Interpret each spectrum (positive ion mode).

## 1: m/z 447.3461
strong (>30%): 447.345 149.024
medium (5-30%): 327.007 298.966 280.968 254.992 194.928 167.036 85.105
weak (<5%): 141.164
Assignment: C28H47O4+; most likely C28H46O4 as [M+H]+. No structure assigned. Elutes at 5.6 min.

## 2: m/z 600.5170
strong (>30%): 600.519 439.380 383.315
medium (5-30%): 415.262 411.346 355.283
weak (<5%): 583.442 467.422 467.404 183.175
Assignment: triacylglycerol; TG 32:0; C35H66O6; [M+NH4]+. Elutes at 7.8 min.

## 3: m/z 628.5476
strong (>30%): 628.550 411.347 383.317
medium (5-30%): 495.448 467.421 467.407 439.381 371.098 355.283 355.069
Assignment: Fragment formulas: 467.407 C29H55O4+, 439.381 C27H51O4+, 411.347 C25H47O4+, 383.317 C23H43O4+, 355.283 C21H39O4+. Level 3: TG 34:0 | C37H70O6 | [M+NH4]+. Only the total of carbons and double bonds is known. Elutes at 8.4 min.

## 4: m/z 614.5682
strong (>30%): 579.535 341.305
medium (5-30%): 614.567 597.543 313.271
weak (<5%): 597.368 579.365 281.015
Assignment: Peaks explained: 579.535 C37H71O4+, 341.305 C21H41O3+. Level 3: DG 16:0_18:0 | C37H72O5 | [M+NH4]+. Elutes at 8.4 min.

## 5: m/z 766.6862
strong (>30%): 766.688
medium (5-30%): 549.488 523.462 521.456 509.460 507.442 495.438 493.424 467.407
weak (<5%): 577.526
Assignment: Fragments: 521.456 C33H61O4+, 495.438 C31H59O4+. Composition C47H92NO6+; not identified further. Likely class: Glycerolipids. Elutes at 9.9 min.

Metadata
Organism or sample type: Homo sapiens
Study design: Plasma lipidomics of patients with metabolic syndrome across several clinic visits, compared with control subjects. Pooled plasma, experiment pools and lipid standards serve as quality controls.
This injection: material: lipid standards; run type: standard
Dataset: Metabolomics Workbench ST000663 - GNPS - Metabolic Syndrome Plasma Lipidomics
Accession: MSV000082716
